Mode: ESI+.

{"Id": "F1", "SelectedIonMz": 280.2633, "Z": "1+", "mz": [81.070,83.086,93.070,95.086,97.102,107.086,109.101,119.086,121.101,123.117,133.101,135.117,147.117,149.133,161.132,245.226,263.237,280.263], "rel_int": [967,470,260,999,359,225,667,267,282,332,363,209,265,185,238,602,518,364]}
Ion formula C18H34NO+; adduct and structure open. Likely class: Fatty Acyls. Estimated probability 0.99. RT 10.4 min.
Annotated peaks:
  m/z 280.263 C18H34NO+ precursor
  m/z 263.237 C18H31O+ loss of NH3
  m/z 245.226 C18H29+ loss of H2O + NH3
  m/z 149.133 C11H17+
  m/z 147.117 C11H15+
  m/z 135.117 C10H15+
  m/z 133.101 C10H13+
  m/z 123.117 C9H15+
  m/z 119.086 C9H11+
  m/z 109.101 C8H13+
  m/z 107.086 C8H11+
  m/z 97.102 C7H13+
  m/z 95.086 C7H11+
  m/z 93.070 C7H9+
  m/z 83.086 C6H11+
  m/z 81.070 C6H9+

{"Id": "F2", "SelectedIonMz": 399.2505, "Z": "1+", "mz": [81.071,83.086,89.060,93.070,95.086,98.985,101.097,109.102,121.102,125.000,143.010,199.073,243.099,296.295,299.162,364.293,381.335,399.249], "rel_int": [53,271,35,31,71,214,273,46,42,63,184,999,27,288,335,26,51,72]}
Formula C18H39O7P, ion [M+H]+. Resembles Tri(butoxyethyl)phosphate (CCCCOCCOP(=O)(OCCOCCCC)OCCOCCCC) but not peak for peak; possibly an isomer. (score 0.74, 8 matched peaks). RT 10.5 min.
Annotated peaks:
  m/z 399.249 C18H40O7P+ precursor
  m/z 299.162 C12H28O6P+
  m/z 243.099 C8H20O6P+
  m/z 199.073 C6H16O5P+
  m/z 143.010 C2H8O5P+
  m/z 125.000 C2H6O4P+
  m/z 101.097 C6H13O+
  m/z 98.985 H4O4P+
  m/z 83.086 C6H11+

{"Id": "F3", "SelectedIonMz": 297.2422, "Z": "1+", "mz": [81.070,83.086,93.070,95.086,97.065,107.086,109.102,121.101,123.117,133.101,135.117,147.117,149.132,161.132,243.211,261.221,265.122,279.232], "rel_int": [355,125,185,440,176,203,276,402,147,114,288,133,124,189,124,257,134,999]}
Ion formula C18H33O3+; adduct and structure open. Estimated probability 1.00. RT 10.5 min.
Annotated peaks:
  m/z 279.232 C18H31O2+ loss of H2O
  m/z 261.221 C18H29O+ loss of 2 H2O
  m/z 243.211 C18H27+ loss of 3 H2O
  m/z 161.132 C12H17+
  m/z 149.132 C11H17+
  m/z 147.117 C11H15+
  m/z 135.117 C10H15+
  m/z 133.101 C10H13+
  m/z 123.117 C9H15+
  m/z 109.102 C8H13+
  m/z 107.086 C8H11+
  m/z 97.065 C6H9O+
  m/z 95.086 C7H11+
  m/z 93.070 C7H9+
  m/z 83.086 C6H11+
  m/z 81.070 C6H9+

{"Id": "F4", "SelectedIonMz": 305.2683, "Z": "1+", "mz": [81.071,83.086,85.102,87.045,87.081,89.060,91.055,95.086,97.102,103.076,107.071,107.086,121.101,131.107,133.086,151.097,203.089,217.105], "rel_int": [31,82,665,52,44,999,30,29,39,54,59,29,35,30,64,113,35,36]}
C17H37O4+; most likely C17H36O4 as [M+H]+. No structure assigned. Estimated probability 0.97. RT 10.6 min.
Annotated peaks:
  m/z 151.097 C6H15O4+
  m/z 107.071 C4H11O3+
  m/z 103.076 C5H11O2+
  m/z 87.081 C5H11O+
  m/z 87.045 C4H7O2+
  m/z 85.102 C6H13+
  m/z 83.086 C6H11+
Structure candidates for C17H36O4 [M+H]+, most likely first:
  0.17 CCCCCCCCCCOCCOCCOCC(C)O (in silico)
  0.03 CCCCCCCCCCOCCOCCOCCCO (in silico)
  0.80 not listed

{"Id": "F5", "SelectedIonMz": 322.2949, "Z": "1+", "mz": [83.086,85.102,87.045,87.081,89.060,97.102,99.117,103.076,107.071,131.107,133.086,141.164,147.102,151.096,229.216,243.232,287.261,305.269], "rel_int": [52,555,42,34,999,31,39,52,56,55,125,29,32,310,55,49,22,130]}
C17H40NO4+; most likely C17H36O4 as [M+NH4]+. No structure assigned. Likely class: Organooxygen compounds. Estimated probability 0.96. RT 10.6 min.
Annotated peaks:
  m/z 305.269 C17H37O4+ loss of NH3
  m/z 243.232 C15H31O2+ loss of C2H9NO2
  m/z 229.216 C14H29O2+ loss of C3H11NO2
  m/z 151.096 C6H15O4+
  m/z 131.107 C7H15O2+
  m/z 107.071 C4H11O3+
  m/z 103.076 C5H11O2+
  m/z 87.045 C4H7O2+
  m/z 85.102 C6H13+
  m/z 83.086 C6H11+
Structure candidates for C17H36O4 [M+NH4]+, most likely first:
  0.16 CCCCCCCCCCOCCOCCOCC(C)O (in silico)
  0.84 not listed

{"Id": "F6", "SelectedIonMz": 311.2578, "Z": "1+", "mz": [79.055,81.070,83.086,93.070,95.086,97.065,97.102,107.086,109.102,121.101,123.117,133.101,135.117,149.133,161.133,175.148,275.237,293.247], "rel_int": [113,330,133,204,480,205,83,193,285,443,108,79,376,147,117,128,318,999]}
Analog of FA 20:2; mass difference +1.9793, +O -CH2. Ion C19H35O3+, neutral C19H34O3. The formula is firmer than the structure. RT 10.6 min.
Annotated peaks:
  m/z 293.247 C19H33O2+ loss of H2O
  m/z 275.237 C19H31O+ loss of 2 H2O
  m/z 161.133 C12H17+
  m/z 149.133 C11H17+
  m/z 135.117 C10H15+
  m/z 133.101 C10H13+
  m/z 123.117 C9H15+
  m/z 109.102 C8H13+
  m/z 107.086 C8H11+
  m/z 97.102 C7H13+
  m/z 97.065 C6H9O+
  m/z 95.086 C7H11+
  m/z 93.070 C7H9+
  m/z 83.086 C6H11+
  m/z 81.070 C6H9+
  m/z 79.055 C6H7+

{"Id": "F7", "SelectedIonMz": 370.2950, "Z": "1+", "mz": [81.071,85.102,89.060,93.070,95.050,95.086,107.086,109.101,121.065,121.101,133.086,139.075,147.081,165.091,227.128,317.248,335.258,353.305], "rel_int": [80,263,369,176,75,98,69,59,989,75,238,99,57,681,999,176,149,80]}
C21H40NO4+; most likely C21H36O4 as [M+NH4]+. No structure assigned. Likely class: Phenol ethers. Estimated probability 0.96. RT 10.6 min.
Annotated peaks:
  m/z 335.258 C21H35O3+ loss of H2O + NH3
  m/z 317.248 C21H33O2+ loss of 2 H2O + NH3
  m/z 227.128 C12H19O4+
  m/z 165.091 C10H13O2+
  m/z 147.081 C10H11O+
  m/z 139.075 C8H11O2+
  m/z 121.065 C8H9O+
  m/z 109.101 C8H13+
  m/z 107.086 C8H11+
  m/z 95.086 C7H11+
  m/z 95.050 C6H7O+
  m/z 93.070 C7H9+
  m/z 85.102 C6H13+
  m/z 81.071 C6H9+
Structure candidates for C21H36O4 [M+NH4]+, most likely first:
  0.29 CCCCCCC(C)(C)c1ccc(OCCOCCOCCO)cc1
  0.71 not listed

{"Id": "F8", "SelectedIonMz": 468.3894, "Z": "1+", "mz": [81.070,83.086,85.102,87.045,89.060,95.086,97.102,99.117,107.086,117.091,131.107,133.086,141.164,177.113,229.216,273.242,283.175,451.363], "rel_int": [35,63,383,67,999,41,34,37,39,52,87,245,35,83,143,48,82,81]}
C24H54NO7+; most likely C24H50O7 as [M+NH4]+. No structure assigned. Likely class: Organooxygen compounds. Estimated probability 0.97. RT 10.6 min.
Annotated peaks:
  m/z 283.175 C12H27O7+
  m/z 229.216 C14H29O2+
  m/z 131.107 C7H15O2+
  m/z 117.091 C6H13O2+
  m/z 95.086 C7H11+
  m/z 87.045 C4H7O2+
  m/z 85.102 C6H13+
  m/z 83.086 C6H11+

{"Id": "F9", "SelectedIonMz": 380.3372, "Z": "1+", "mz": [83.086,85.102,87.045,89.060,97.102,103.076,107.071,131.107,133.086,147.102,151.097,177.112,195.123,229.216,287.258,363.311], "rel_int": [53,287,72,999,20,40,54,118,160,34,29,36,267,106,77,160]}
[M+NH4]+ of C20H42O5: 3,6,9,12-Tetraoxatetracosan-1-ol, CCCCCCCCCCCCOCCOCCOCCOCCO, or an isomer much like it. Likely class: Organooxygen compounds. Estimated probability 0.92. RT 10.7 min.
Annotated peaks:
  m/z 363.311 C20H43O5+ loss of NH3
  m/z 287.258 C17H35O3+ loss of C3H11NO2
  m/z 195.123 C8H19O5+
  m/z 131.107 C7H15O2+
  m/z 107.071 C4H11O3+
  m/z 87.045 C4H7O2+
  m/z 85.102 C6H13+
  m/z 83.086 C6H11+
Structure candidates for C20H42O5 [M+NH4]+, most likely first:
  0.33 3,6,9,12-Tetraoxatetracosan-1-ol, CCCCCCCCCCCCOCCOCCOCCOCCO
  0.07 CCCCCCCCCCOCCOCCOCC(C)OCC(C)O (in silico)
  0.60 not listed

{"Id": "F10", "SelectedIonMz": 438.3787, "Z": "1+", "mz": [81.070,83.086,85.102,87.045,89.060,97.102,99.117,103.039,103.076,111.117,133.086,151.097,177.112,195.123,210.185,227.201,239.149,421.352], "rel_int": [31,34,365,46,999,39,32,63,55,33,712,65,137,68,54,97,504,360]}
C23H52NO6+; most likely C23H48O6 as [M+NH4]+. No structure assigned. Likely class: Organooxygen compounds. Estimated probability 0.97. RT 10.8 min.
Annotated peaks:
  m/z 421.352 C23H49O6+ loss of NH3
  m/z 239.149 C10H23O6+
  m/z 227.201 C14H27O2+
  m/z 210.185 C13H24NO+
  m/z 195.123 C8H19O5+
  m/z 151.097 C6H15O4+
  m/z 103.076 C5H11O2+
  m/z 103.039 C4H7O3+
  m/z 87.045 C4H7O2+
  m/z 85.102 C6H13+
Structure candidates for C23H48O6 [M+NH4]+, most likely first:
  0.30 2-[2-[2-[2-(2-tridecoxyethoxy)ethoxy]ethoxy]ethoxy]ethanol, CCCCCCCCCCCCCOCCOCCOCCOCCOCCO
  0.70 not listed

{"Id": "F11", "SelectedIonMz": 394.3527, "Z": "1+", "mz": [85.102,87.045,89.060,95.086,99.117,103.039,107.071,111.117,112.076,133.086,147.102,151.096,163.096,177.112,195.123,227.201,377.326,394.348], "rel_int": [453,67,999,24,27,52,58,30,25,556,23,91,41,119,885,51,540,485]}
C21H48NO5+; most likely C21H44O5 as [M+NH4]+. No structure assigned. Likely class: Organooxygen compounds. Estimated probability 0.99. RT 10.8 min.
Annotated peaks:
  m/z 377.326 C21H45O5+ loss of NH3
  m/z 195.123 C8H19O5+
  m/z 163.096 C7H15O4+
  m/z 151.096 C6H15O4+
  m/z 107.071 C4H11O3+
  m/z 103.039 C4H7O3+
  m/z 87.045 C4H7O2+
  m/z 85.102 C6H13+
Structure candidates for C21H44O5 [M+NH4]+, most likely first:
  0.39 2-[2-[2-(2-tridecoxyethoxy)ethoxy]ethoxy]ethanol, CCCCCCCCCCCCCOCCOCCOCCOCCO
  0.11 2-[2-[2-[2-(11-methyldodecoxy)ethoxy]ethoxy]ethoxy]ethanol, CC(C)CCCCCCCCCCOCCOCCOCCOCCO
  0.03 CCCCCCCCCC(C)CCOCCOCCOCCOCCO (in silico)
  0.47 not listed

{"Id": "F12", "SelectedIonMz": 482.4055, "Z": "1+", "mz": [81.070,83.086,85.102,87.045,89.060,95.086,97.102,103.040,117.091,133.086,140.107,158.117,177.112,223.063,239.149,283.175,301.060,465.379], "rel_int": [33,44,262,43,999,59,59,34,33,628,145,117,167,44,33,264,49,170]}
C25H56NO7+; most likely C25H52O7 as [M+NH4]+. No structure assigned. Likely class: Organooxygen compounds. Estimated probability 0.96. RT 10.8 min.
Annotated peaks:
  m/z 465.379 C25H53O7+ loss of NH3
  m/z 283.175 C12H27O7+
  m/z 158.117 C8H16NO2+
  m/z 97.102 C7H13+
  m/z 95.086 C7H11+
  m/z 87.045 C4H7O2+
  m/z 85.102 C6H13+
  m/z 83.086 C6H11+
Structure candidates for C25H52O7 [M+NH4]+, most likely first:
  0.30 CCCCCCCCCCCCCOCCOCCOCCOCCOCCOCCO
  0.09 CC(C)CCCCCCCCCCOCCOCCOCCOCCOCCOCCO
  0.61 not listed

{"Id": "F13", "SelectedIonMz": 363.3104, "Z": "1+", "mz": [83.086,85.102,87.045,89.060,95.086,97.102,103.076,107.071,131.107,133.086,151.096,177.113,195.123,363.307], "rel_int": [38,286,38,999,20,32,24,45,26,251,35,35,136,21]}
Ion formula C20H43O5+; adduct and structure open. Likely class: Organooxygen compounds. Estimated probability 1.00. RT 10.8 min.
Annotated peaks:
  m/z 363.307 C20H43O5+ precursor
  m/z 195.123 C8H19O5+
  m/z 107.071 C4H11O3+
  m/z 85.102 C6H13+

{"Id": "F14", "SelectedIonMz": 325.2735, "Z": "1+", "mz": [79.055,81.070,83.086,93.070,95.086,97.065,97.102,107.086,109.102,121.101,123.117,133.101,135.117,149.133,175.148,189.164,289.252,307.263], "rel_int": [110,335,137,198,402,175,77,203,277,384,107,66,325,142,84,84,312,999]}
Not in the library, but it fragments like FA 20:2 offset by +15.9949 = +O. That gives C20H36O3 ([M+H]+). Reads as an extra oxygen (hydroxylated or oxidized form). The formula is firmer than the structure. RT 10.8 min.
Annotated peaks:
  m/z 307.263 C20H35O2+ loss of H2O
  m/z 289.252 C20H33O+ loss of 2 H2O
  m/z 175.148 C13H19+
  m/z 149.133 C11H17+
  m/z 135.117 C10H15+
  m/z 133.101 C10H13+
  m/z 123.117 C9H15+
  m/z 109.102 C8H13+
  m/z 107.086 C8H11+
  m/z 97.102 C7H13+
  m/z 97.065 C6H9O+
  m/z 95.086 C7H11+
  m/z 93.070 C7H9+
  m/z 83.086 C6H11+
  m/z 81.070 C6H9+
  m/z 79.055 C6H7+

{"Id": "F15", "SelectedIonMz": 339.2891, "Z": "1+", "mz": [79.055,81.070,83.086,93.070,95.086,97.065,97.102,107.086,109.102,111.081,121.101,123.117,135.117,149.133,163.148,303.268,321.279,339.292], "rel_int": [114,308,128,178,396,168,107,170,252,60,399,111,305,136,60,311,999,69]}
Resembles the [M+H]+ spectrum of FA 20:2 (m/z 309.2788); the precursor differs by +CH2O. Likely C21H38O3, observed as [M+H]+. The scaffold is a hypothesis. RT 11.0 min.
Annotated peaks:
  m/z 339.292 C21H39O3+ precursor
  m/z 321.279 C21H37O2+ loss of H2O
  m/z 303.268 C21H35O+ loss of 2 H2O
  m/z 163.148 C12H19+
  m/z 149.133 C11H17+
  m/z 135.117 C10H15+
  m/z 123.117 C9H15+
  m/z 111.081 C7H11O+
  m/z 109.102 C8H13+
  m/z 107.086 C8H11+
  m/z 97.102 C7H13+
  m/z 97.065 C6H9O+
  m/z 95.086 C7H11+
  m/z 93.070 C7H9+
  m/z 83.086 C6H11+
  m/z 81.070 C6H9+
  m/z 79.055 C6H7+

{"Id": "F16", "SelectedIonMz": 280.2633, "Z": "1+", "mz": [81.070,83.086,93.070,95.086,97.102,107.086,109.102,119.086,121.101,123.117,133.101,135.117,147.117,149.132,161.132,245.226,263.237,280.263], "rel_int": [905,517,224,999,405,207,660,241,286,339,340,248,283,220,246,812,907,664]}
Ion formula C18H34NO+; adduct and structure open. Likely class: Fatty Acyls. Estimated probability 0.99. RT 11.0 min.
Annotated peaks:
  m/z 280.263 C18H34NO+ precursor
  m/z 263.237 C18H31O+ loss of NH3
  m/z 245.226 C18H29+ loss of H2O + NH3
  m/z 149.132 C11H17+
  m/z 147.117 C11H15+
  m/z 135.117 C10H15+
  m/z 133.101 C10H13+
  m/z 123.117 C9H15+
  m/z 119.086 C9H11+
  m/z 109.102 C8H13+
  m/z 107.086 C8H11+
  m/z 97.102 C7H13+
  m/z 95.086 C7H11+
  m/z 93.070 C7H9+
  m/z 83.086 C6H11+
  m/z 81.070 C6H9+

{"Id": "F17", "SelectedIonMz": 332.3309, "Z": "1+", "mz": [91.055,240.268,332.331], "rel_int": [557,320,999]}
[M]+ of C23H42N: Benzyl-dimethyl-tetradecylammonium, CCCCCCCCCCCCCC[N+](C)(C)Cc1ccccc1, or an isomer much like it. Likely class: Benzene and substituted derivatives. Estimated probability 0.99. RT 11.0 min.
Annotated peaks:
  m/z 332.331 C23H42N+ precursor
  m/z 240.268 C16H34N+ loss of C7H8
  m/z 91.055 C7H7+
Structure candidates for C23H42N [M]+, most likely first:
  0.99 Benzyl-dimethyl-tetradecylammonium, CCCCCCCCCCCCCC[N+](C)(C)Cc1ccccc1
  0.01 not listed

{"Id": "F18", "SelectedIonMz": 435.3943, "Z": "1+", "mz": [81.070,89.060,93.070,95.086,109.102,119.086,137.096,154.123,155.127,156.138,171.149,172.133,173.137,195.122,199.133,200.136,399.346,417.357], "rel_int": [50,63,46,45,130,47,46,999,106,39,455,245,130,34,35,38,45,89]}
Tentative composition C27H51N2O2+. Estimated probability 0.65. RT 11.0 min.
Annotated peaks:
  m/z 172.133 C9H18NO2+
  m/z 171.149 C9H19N2O+
  m/z 154.123 C9H16NO+
  m/z 137.096 C9H13O+
  m/z 119.086 C9H11+
  m/z 109.102 C8H13+
  m/z 95.086 C7H11+
  m/z 93.070 C7H9+
  m/z 81.070 C6H9+

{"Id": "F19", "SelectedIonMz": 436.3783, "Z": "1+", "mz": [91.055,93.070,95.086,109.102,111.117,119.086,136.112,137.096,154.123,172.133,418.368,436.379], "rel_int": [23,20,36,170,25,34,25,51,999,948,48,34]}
Level 3: related to FA 18:1 amide of gamma-aminobutyric acid, with +C5H8 (+68.0626 Da). That gives C27H49NO3 ([M+H]+). The scaffold is a hypothesis. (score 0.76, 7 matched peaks). RT 11.0 min.
Annotated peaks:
  m/z 436.379 C27H50NO3+ precursor
  m/z 172.133 C9H18NO2+
  m/z 154.123 C9H16NO+
  m/z 111.117 C8H15+
  m/z 109.102 C8H13+
  m/z 95.086 C7H11+
  m/z 93.070 C7H9+
  m/z 91.055 C7H7+

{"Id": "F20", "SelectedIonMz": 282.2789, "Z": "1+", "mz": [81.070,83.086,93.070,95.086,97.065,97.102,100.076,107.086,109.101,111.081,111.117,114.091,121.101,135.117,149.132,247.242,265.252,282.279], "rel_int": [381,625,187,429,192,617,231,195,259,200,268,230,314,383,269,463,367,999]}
Ion formula C18H36NO+; adduct and structure open. Likely class: Fatty Acyls. May be an in-source fragment. Estimated probability 1.00. RT 11.1 min.
Annotated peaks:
  m/z 282.279 C18H36NO+ precursor
  m/z 149.132 C11H17+
  m/z 135.117 C10H15+
  m/z 114.091 C6H12NO+
  m/z 111.117 C8H15+
  m/z 111.081 C7H11O+
  m/z 109.101 C8H13+
  m/z 107.086 C8H11+
  m/z 100.076 C5H10NO+
  m/z 97.102 C7H13+
  m/z 97.065 C6H9O+
  m/z 95.086 C7H11+
  m/z 93.070 C7H9+
  m/z 83.086 C6H11+
  m/z 81.070 C6H9+

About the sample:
Source given for the study: environmental samples
Acquired on: Q Exactive
Study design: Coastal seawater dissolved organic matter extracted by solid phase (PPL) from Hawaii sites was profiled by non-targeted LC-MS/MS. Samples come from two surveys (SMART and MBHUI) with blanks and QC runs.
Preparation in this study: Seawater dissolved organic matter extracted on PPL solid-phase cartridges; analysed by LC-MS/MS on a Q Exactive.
Sample metadata: extract: PPL solid phase extraction; setting: coastal survey (MBHUI); material: seawater dissolved organic matter (PPL extract)
Study: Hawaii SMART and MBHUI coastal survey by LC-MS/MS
